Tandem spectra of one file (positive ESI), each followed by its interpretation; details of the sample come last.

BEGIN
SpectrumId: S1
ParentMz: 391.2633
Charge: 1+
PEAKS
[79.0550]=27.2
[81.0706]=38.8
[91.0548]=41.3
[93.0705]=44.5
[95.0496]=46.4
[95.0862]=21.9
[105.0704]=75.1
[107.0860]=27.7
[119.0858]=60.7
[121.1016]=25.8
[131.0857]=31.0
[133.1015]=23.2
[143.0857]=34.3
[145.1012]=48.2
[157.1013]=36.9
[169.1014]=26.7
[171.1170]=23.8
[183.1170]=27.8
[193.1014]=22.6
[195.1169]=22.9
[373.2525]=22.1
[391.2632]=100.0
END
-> Formula only (level 4): ion C27H35O2+; adduct uncertain. CE 27.5.
Annotated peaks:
- 391.2632: precursor
- 373.2525: C27H33O+ (loss of H2O)
- 195.1169: C15H15+
- 193.1014: C15H13+
- 183.1170: C14H15+
- 171.1170: C13H15+
- 169.1014: C13H13+
- 157.1013: C12H13+
- 145.1012: C11H13+
- 143.0857: C11H11+
- 133.1015: C10H13+
- 131.0857: C10H11+
- 121.1016: C9H13+
- 119.0858: C9H11+
- 107.0860: C8H11+
- 105.0704: C8H9+
- 95.0862: C7H11+
- 95.0496: C6H7O+
- 93.0705: C7H9+
- 91.0548: C7H7+
- 81.0706: C6H9+
- 79.0550: C6H7+

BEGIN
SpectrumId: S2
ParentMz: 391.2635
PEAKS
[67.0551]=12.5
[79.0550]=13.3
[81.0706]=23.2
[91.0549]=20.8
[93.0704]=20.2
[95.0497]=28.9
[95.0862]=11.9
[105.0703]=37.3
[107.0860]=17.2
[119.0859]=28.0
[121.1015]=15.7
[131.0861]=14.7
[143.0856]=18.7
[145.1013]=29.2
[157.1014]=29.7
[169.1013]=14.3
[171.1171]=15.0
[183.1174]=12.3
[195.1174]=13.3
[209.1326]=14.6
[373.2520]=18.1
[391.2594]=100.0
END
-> Not annotated. CE 27.5.

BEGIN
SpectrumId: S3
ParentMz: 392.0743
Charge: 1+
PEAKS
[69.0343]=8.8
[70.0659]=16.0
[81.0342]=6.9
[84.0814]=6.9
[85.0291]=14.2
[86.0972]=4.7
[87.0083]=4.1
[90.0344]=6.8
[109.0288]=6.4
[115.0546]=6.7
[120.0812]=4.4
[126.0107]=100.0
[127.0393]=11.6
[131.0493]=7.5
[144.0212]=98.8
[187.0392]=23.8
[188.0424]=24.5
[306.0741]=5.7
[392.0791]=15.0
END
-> C15H19ClNO9+; most likely C15H18ClNO9 as [M+H]+. No structure assigned. Confidence 0.94. CE 27.5.
Annotated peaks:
- 392.0791: precursor
- 306.0741: C12H17ClNO6+ (loss of C3H2O3)
- 187.0392: C11H7O3+
- 144.0212: C6H7ClNO+
- 131.0493: C9H7O+
- 127.0393: C6H7O3+
- 126.0107: C6H5ClN+
- 120.0812: C8H10N+
- 115.0546: C9H7+
- 109.0288: C6H5O2+
- 90.0344: C6H4N+
- 87.0083: C3H3O3+
- 86.0972: C5H12N+
- 85.0291: C4H5O2+
- 84.0814: C5H10N+
- 81.0342: C5H5O+
- 70.0659: C4H8N+
- 69.0343: C4H5O+
Ranked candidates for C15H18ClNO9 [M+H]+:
- O=C(O)CC(=O)OCC1OC(OCc2ccc(Cl)nc2)C(O)C(O)C1O (in silico) 22%
- something else 78%

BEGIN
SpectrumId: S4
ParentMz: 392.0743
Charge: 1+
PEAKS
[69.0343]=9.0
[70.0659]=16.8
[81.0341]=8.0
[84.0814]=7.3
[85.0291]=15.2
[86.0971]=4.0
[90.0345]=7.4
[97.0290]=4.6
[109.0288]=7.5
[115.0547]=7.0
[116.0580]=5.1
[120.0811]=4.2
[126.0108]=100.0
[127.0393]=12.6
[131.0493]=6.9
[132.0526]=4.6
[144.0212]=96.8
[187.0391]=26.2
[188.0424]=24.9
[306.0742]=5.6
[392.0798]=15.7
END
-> C15H19ClNO9+; most likely C15H18ClNO9 as [M+H]+. No structure assigned. Confidence 0.94. CE 27.5.
Annotated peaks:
- 306.0742: C12H17ClNO6+ (loss of C3H2O3)
- 187.0391: C11H7O3+
- 144.0212: C6H7ClNO+
- 131.0493: C9H7O+
- 127.0393: C6H7O3+
- 126.0108: C6H5ClN+
- 120.0811: C8H10N+
- 115.0547: C9H7+
- 109.0288: C6H5O2+
- 97.0290: C5H5O2+
- 90.0345: C6H4N+
- 86.0971: C5H12N+
- 85.0291: C4H5O2+
- 84.0814: C5H10N+
- 81.0341: C5H5O+
- 70.0659: C4H8N+
- 69.0343: C4H5O+
Ranked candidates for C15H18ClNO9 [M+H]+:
- O=C(O)CC(=O)OCC1OC(OCc2ccc(Cl)nc2)C(O)C(O)C1O (in silico) 22%
- something else 78%

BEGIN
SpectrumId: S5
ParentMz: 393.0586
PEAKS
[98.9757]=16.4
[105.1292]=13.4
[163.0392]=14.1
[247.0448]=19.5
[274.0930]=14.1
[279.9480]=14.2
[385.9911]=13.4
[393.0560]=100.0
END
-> No annotation. CE 27.5.

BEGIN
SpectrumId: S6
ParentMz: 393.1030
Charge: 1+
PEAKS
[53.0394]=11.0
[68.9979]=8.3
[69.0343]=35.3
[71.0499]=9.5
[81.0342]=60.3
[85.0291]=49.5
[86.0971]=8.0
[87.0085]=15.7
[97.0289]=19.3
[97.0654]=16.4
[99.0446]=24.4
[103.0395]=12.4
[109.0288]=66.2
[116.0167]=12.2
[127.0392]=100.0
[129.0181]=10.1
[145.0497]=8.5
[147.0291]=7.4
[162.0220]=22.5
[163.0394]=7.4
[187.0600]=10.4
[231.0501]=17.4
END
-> Composition C15H21O12+; not identified further. Confidence 0.98. CE 27.5.
Annotated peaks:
- 231.0501: C9H11O7+
- 187.0600: C8H11O5+
- 163.0394: C9H7O3+
- 147.0291: C5H7O5+
- 145.0497: C6H9O4+
- 129.0181: C5H5O4+
- 127.0392: C6H7O3+
- 109.0288: C6H5O2+
- 103.0395: C4H7O3+
- 99.0446: C5H7O2+
- 97.0654: C6H9O+
- 97.0289: C5H5O2+
- 87.0085: C3H3O3+
- 85.0291: C4H5O2+
- 81.0342: C5H5O+
- 71.0499: C4H7O+
- 69.0343: C4H5O+
- 68.9979: C3HO2+
- 53.0394: C4H5+

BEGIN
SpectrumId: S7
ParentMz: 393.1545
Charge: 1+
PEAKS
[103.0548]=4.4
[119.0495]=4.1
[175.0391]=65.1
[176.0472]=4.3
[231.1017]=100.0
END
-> C20H25O8+; most likely C20H24O8 as [M+H]+. No structure assigned. Confidence 0.89. CE 27.5.
Annotated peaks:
- 231.1017: C14H15O3+
- 175.0391: C10H7O3+
- 119.0495: C8H7O+
- 103.0548: C8H7+
Ranked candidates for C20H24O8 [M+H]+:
- CC(C)=CCc1cc2ccc(=O)oc2cc1OC1OC(CO)C(O)C(O)C1O 14%
- CC(C)=CCc1c(OC2(O)C(CO)OCC(O)C2O)ccc2ccc(=O)oc12 7%
- CC(C)=CCc1ccc2oc(=O)c(OC3OC(CO)C(O)C(O)C3O)cc2c1 5%
- CC(C)=CCc1c(OC2OC(CO)C(O)C(O)C2O)ccc2ccc(=O)oc12 4%
- something else 70%

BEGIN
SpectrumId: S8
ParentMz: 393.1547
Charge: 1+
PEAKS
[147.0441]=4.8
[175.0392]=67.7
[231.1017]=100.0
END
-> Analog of Columbianetin glucopyranoside (CC(C)(OC1OC(CO)C(O)C(O)C1O)C1Cc2c(ccc3ccc(=O)oc23)O1); mass difference -15.9949, -O. Likely C20H24O8, observed as [M+H]+. The formula is firmer than the structure. CE 27.5.
Annotated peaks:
- 231.1017: C14H15O3+
- 175.0392: C10H7O3+
- 147.0441: C9H7O2+

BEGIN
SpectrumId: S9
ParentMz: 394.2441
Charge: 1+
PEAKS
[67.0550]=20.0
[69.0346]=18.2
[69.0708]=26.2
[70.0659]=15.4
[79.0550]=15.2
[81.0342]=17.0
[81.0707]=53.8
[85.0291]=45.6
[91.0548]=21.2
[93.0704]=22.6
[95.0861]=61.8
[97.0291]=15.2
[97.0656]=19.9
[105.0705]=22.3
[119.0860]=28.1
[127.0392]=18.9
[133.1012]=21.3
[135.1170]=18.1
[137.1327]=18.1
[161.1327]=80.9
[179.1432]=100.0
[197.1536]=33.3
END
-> C18H36NO8+; most likely C18H32O8 as [M+NH4]+. No structure assigned. Confidence 0.97. CE 27.5.
Annotated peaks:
- 197.1536: C12H21O2+
- 179.1432: C12H19O+
- 161.1327: C12H17+
- 137.1327: C10H17+
- 135.1170: C10H15+
- 133.1012: C10H13+
- 127.0392: C6H7O3+
- 119.0860: C9H11+
- 105.0705: C8H9+
- 97.0656: C6H9O+
- 97.0291: C5H5O2+
- 95.0861: C7H11+
- 93.0704: C7H9+
- 91.0548: C7H7+
- 85.0291: C4H5O2+
- 81.0707: C6H9+
- 81.0342: C5H5O+
- 79.0550: C6H7+
- 69.0708: C5H9+
- 69.0346: C4H5O+
- 67.0550: C5H7+

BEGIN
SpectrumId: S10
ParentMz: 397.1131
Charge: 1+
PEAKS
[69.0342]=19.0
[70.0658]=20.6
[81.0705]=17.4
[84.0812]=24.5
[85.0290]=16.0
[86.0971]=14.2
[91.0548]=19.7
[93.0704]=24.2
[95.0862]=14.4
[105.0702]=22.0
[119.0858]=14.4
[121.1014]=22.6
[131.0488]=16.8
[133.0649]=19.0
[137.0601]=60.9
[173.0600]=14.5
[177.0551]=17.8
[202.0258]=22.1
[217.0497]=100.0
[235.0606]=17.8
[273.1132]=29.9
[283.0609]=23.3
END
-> Ion C18H21O10+; neutral C18H20O10, RDBE 9; structure open. CE 27.5.
Annotated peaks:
- 283.0609: C16H11O5+
- 273.1132: C16H17O4+
- 235.0606: C12H11O5+
- 217.0497: C12H9O4+
- 202.0258: C11H6O4+•
- 177.0551: C10H9O3+
- 173.0600: C11H9O2+
- 137.0601: C8H9O2+
- 133.0649: C9H9O+
- 131.0488: C9H7O+
- 121.1014: C9H13+
- 119.0858: C9H11+
- 105.0702: C8H9+
- 95.0862: C7H11+
- 93.0704: C7H9+
- 91.0548: C7H7+
- 85.0290: C4H5O2+
- 81.0705: C6H9+
- 69.0342: C4H5O+

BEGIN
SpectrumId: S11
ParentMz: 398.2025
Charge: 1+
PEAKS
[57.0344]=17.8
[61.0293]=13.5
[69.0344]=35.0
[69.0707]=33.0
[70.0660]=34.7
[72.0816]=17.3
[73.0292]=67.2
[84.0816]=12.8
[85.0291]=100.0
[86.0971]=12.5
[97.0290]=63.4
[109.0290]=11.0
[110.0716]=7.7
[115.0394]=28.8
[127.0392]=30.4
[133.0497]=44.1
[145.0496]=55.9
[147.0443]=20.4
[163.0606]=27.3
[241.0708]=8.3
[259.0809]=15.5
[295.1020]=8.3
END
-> Composition C16H32NO10+; not identified further. Class: Fatty Acyls. Confidence 1.00. CE 27.5.
Annotated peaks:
- 295.1020: C11H19O9+
- 163.0606: C6H11O5+
- 147.0443: C9H7O2+
- 145.0496: C6H9O4+
- 133.0497: C5H9O4+
- 127.0392: C6H7O3+
- 115.0394: C5H7O3+
- 109.0290: C6H5O2+
- 97.0290: C5H5O2+
- 85.0291: C4H5O2+
- 73.0292: C3H5O2+
- 69.0707: C5H9+
- 69.0344: C4H5O+
- 61.0293: C2H5O2+
- 57.0344: C3H5O+

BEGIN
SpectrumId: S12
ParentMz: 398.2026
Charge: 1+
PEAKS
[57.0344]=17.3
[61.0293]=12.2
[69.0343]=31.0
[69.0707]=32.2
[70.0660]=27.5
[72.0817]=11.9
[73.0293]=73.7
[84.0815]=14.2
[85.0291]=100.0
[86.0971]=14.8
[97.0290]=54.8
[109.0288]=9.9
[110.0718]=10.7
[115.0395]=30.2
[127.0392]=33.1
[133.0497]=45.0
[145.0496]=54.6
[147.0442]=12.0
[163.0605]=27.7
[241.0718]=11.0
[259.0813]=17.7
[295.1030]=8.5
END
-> Composition C16H32NO10+; not identified further. Confidence 1.00. CE 27.5.
Annotated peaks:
- 295.1030: C11H19O9+
- 163.0605: C6H11O5+
- 147.0442: C9H7O2+
- 145.0496: C6H9O4+
- 133.0497: C5H9O4+
- 127.0392: C6H7O3+
- 115.0395: C5H7O3+
- 109.0288: C6H5O2+
- 97.0290: C5H5O2+
- 85.0291: C4H5O2+
- 73.0293: C3H5O2+
- 69.0707: C5H9+
- 69.0343: C4H5O+
- 61.0293: C2H5O2+
- 57.0344: C3H5O+

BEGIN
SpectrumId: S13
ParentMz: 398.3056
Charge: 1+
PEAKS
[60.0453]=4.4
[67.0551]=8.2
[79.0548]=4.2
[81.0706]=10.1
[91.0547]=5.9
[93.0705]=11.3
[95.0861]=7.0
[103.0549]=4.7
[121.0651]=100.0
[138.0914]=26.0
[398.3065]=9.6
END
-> C26H40NO2+; most likely C26H39NO2 as [M+H]+. No structure assigned. Confidence 0.95. CE 27.5.
Annotated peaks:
- 398.3065: precursor
- 138.0914: C8H12NO+
- 121.0651: C8H9O+
- 103.0549: C8H7+
- 95.0861: C7H11+
- 93.0705: C7H9+
- 91.0547: C7H7+
- 81.0706: C6H9+
- 79.0548: C6H7+
- 67.0551: C5H7+
- 60.0453: C2H6NO+

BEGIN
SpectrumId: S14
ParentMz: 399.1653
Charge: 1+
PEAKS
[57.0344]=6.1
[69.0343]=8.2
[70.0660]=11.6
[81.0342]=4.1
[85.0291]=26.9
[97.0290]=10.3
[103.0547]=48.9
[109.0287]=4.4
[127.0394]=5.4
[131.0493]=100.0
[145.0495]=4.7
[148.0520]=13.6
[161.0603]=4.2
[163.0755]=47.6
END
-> Best formula C19H26O9 as [M+H]+; not identified further. CE 27.5.
Annotated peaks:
- 163.0755: C10H11O2+
- 161.0603: C10H9O2+
- 148.0520: C9H8O2+•
- 145.0495: C6H9O4+
- 131.0493: C9H7O+
- 127.0394: C6H7O3+
- 109.0287: C6H5O2+
- 103.0547: C8H7+
- 97.0290: C5H5O2+
- 85.0291: C4H5O2+
- 81.0342: C5H5O+
- 69.0343: C4H5O+
- 57.0344: C3H5O+

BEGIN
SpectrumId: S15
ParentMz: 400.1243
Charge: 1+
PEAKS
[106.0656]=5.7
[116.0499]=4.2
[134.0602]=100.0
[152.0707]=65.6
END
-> C17H22NO10+; most likely C17H21NO10 as [M+H]+. No structure assigned. Confidence 0.94. CE 27.5.
Annotated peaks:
- 152.0707: C8H10NO2+
- 134.0602: C8H8NO+
- 116.0499: C8H6N+
- 106.0656: C7H8N+
Ranked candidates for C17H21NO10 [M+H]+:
- CNc1ccccc1C(=O)OC1OC(COC(=O)CC(=O)O)C(O)C(O)C1O (in silico) 14%
- something else 86%

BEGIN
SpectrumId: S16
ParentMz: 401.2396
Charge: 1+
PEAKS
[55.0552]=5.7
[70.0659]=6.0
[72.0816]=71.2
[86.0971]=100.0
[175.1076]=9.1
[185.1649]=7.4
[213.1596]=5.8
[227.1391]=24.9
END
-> C18H33N4O6+; most likely C18H32N4O6 as [M+H]+. No structure assigned. Confidence 0.97. CE 27.5.
Annotated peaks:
- 227.1391: C11H19N2O3+
- 213.1596: C11H21N2O2+
- 185.1649: C10H21N2O+
- 175.1076: C7H15N2O3+
- 86.0971: C5H12N+
- 72.0816: C4H10N+
- 70.0659: C4H8N+
- 55.0552: C4H7+
Ranked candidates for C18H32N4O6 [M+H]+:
- CC(=O)NC(C)C(=O)NC(CC(C)C)C(=O)NC(C(=O)NCC(=O)O)C(C)C (in silico) 13%
- something else 87%

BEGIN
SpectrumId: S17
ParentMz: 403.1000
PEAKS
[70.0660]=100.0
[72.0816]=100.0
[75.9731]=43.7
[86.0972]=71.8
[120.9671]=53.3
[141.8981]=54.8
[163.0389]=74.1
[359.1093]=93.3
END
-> No confident match or formula. CE 27.5.

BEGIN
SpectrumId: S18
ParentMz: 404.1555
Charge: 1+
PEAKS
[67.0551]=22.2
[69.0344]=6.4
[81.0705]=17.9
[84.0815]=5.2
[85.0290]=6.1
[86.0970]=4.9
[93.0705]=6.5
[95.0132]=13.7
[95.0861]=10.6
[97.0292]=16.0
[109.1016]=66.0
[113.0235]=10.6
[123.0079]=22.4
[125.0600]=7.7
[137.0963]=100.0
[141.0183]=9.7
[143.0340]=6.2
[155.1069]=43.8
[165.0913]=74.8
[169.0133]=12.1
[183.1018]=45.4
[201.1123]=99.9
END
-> Composition C17H26NO10+; not identified further. Confidence 0.97. CE 27.5.
Annotated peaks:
- 201.1123: C10H17O4+
- 183.1018: C10H15O3+
- 169.0133: C7H5O5+
- 165.0913: C10H13O2+
- 155.1069: C9H15O2+
- 143.0340: C6H7O4+
- 141.0183: C6H5O4+
- 137.0963: C9H13O+
- 125.0600: C7H9O2+
- 113.0235: C5H5O3+
- 109.1016: C8H13+
- 97.0292: C5H5O2+
- 95.0861: C7H11+
- 95.0132: C5H3O2+
- 93.0705: C7H9+
- 85.0290: C4H5O2+
- 81.0705: C6H9+
- 69.0344: C4H5O+
- 67.0551: C5H7+

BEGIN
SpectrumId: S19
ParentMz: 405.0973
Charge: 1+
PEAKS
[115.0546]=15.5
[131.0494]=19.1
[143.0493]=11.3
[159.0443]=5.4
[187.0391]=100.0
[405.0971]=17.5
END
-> Formula C23H16O7 ([M+H]+), rings plus double bonds: 16. No structure assigned. CE 27.5.
Annotated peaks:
- 405.0971: precursor
- 187.0391: C11H7O3+
- 159.0443: C10H7O2+
- 143.0493: C10H7O+
- 131.0494: C9H7O+
- 115.0546: C9H7+

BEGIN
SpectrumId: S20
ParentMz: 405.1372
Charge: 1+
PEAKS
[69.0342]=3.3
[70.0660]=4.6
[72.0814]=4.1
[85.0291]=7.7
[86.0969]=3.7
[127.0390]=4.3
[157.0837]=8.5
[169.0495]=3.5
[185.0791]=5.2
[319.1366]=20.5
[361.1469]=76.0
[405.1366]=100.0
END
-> C15H26NaO11+; most likely C15H26O11 as [M+Na]+. No structure assigned. Confidence 0.92. CE 27.5.
Annotated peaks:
- 405.1366: precursor
- 361.1469: C14H26NaO9+ (loss of CO2)
- 319.1366: C12H24NaO8+ (loss of C3H2O3)
- 185.0791: C7H14NaO4+
- 169.0495: C8H9O4+
- 157.0837: C6H14NaO3+
- 127.0390: C6H7O3+
- 85.0291: C4H5O2+
- 69.0342: C4H5O+

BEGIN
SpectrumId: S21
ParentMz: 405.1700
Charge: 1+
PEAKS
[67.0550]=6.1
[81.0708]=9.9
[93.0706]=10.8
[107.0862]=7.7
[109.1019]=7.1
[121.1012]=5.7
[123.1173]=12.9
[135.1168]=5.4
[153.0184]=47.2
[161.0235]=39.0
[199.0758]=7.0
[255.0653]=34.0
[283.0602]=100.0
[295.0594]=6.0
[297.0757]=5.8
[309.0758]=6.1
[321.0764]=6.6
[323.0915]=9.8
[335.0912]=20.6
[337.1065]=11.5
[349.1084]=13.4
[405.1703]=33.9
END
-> Composition C25H25O5+; not identified further. Confidence 0.98. CE 27.5.
Annotated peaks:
- 405.1703: precursor
- 349.1084: C21H17O5+ (loss of C4H8)
- 335.0912: C20H15O5+ (loss of C5H10)
- 323.0915: C19H15O5+ (loss of C6H10)
- 321.0764: C19H13O5+ (loss of C6H12)
- 309.0758: C18H13O5+ (loss of C7H12)
- 297.0757: C17H13O5+
- 283.0602: C16H11O5+
- 255.0653: C15H11O4+
- 199.0758: C13H11O2+
- 161.0235: C9H5O3+
- 153.0184: C7H5O4+
- 135.1168: C10H15+
- 123.1173: C9H15+
- 121.1012: C9H13+
- 109.1019: C8H13+
- 107.0862: C8H11+
- 93.0706: C7H9+
- 81.0708: C6H9+
- 67.0550: C5H7+

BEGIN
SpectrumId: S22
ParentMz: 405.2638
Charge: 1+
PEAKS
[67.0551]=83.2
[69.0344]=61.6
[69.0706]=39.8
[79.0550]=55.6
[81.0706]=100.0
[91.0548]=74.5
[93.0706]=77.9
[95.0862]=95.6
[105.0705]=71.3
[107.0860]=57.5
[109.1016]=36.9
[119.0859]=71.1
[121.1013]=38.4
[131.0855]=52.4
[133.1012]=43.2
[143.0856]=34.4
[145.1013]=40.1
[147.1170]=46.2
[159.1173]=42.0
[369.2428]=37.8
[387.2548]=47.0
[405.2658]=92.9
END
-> Composition C24H37O5+; not identified further. Confidence 0.99. CE 27.5.
Annotated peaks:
- 405.2658: precursor
- 387.2548: C24H35O4+ (loss of H2O)
- 369.2428: C24H33O3+ (loss of 2 H2O)
- 159.1173: C12H15+
- 147.1170: C11H15+
- 145.1013: C11H13+
- 143.0856: C11H11+
- 133.1012: C10H13+
- 131.0855: C10H11+
- 121.1013: C9H13+
- 119.0859: C9H11+
- 109.1016: C8H13+
- 107.0860: C8H11+
- 105.0705: C8H9+
- 95.0862: C7H11+
- 93.0706: C7H9+
- 91.0548: C7H7+
- 81.0706: C6H9+
- 79.0550: C6H7+
- 69.0706: C5H9+
- 69.0344: C4H5O+
- 67.0551: C5H7+

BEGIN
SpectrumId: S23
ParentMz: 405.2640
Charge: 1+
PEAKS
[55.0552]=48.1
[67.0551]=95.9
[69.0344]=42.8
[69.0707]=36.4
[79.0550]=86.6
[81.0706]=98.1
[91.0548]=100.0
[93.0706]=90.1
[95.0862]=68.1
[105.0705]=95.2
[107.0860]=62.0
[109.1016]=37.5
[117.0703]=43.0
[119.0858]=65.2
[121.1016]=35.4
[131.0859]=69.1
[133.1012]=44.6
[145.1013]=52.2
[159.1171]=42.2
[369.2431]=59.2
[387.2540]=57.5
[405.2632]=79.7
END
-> Composition C24H37O5+; not identified further. Confidence 0.99. CE 27.5.
Annotated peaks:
- 405.2632: precursor
- 387.2540: C24H35O4+ (loss of H2O)
- 369.2431: C24H33O3+ (loss of 2 H2O)
- 159.1171: C12H15+
- 145.1013: C11H13+
- 133.1012: C10H13+
- 131.0859: C10H11+
- 121.1016: C9H13+
- 119.0858: C9H11+
- 117.0703: C9H9+
- 109.1016: C8H13+
- 107.0860: C8H11+
- 105.0705: C8H9+
- 95.0862: C7H11+
- 93.0706: C7H9+
- 91.0548: C7H7+
- 81.0706: C6H9+
- 79.0550: C6H7+
- 69.0707: C5H9+
- 69.0344: C4H5O+
- 67.0551: C5H7+
- 55.0552: C4H7+

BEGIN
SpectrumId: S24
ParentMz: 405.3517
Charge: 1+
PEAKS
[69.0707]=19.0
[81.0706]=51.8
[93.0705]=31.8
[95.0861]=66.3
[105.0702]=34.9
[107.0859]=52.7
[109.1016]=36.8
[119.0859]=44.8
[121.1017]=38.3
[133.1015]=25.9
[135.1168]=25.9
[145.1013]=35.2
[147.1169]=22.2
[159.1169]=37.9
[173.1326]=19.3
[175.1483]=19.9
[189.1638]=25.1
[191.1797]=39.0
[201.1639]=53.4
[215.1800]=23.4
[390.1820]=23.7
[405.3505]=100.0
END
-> Composition C30H45+; not identified further. Confidence 0.98. CE 27.5.
Annotated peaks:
- 405.3505: precursor
- 215.1800: C16H23+
- 201.1639: C15H21+
- 191.1797: C14H23+
- 189.1638: C14H21+
- 175.1483: C13H19+
- 173.1326: C13H17+
- 159.1169: C12H15+
- 147.1169: C11H15+
- 145.1013: C11H13+
- 135.1168: C10H15+
- 133.1015: C10H13+
- 121.1017: C9H13+
- 119.0859: C9H11+
- 109.1016: C8H13+
- 107.0859: C8H11+
- 105.0702: C8H9+
- 95.0861: C7H11+
- 93.0705: C7H9+
- 81.0706: C6H9+
- 69.0707: C5H9+
Ranked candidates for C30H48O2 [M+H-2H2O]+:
- Ganodermadiol, CC(=CCCC(C)C1CCC2(C)C3=CCC4C(C)(CCC(O)C4(C)C)C3=CCC12C)CO 11%
- something else 89%

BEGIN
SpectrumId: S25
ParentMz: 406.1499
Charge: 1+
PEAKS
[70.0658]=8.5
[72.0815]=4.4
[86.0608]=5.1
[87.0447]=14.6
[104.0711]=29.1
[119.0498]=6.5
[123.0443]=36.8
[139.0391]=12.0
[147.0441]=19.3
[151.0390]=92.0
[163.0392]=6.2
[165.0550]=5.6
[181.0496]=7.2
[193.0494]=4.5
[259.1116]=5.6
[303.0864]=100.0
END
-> C20H24NO8+; most likely C20H23NO8 as [M+H]+. No structure assigned. Class: Flavonoids. Confidence 0.92. CE 27.5.
Annotated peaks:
- 303.0864: C16H15O6+
- 259.1116: C19H15O+
- 193.0494: C10H9O4+
- 181.0496: C9H9O4+
- 165.0550: C9H9O3+
- 163.0392: C9H7O3+
- 151.0390: C8H7O3+
- 147.0441: C9H7O2+
- 139.0391: C7H7O3+
- 123.0443: C7H7O2+
- 119.0498: C8H7O+
- 104.0711: C4H10NO2+
- 87.0447: C4H7O2+
- 86.0608: C4H8NO+
- 72.0815: C4H10N+
- 70.0658: C4H8N+
Ranked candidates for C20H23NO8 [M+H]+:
- O=C(O)CCCNCc1c(O)cc(O)c2c1OC(c1ccc(O)c(O)c1)C(O)C2 (in silico) 20%
- something else 80%

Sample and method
Organism listed for the study: Ficus carica
Instrument: Q Exactive
Study: Reference metabolome of Ficus carica, several tissues, redundant spectra removed
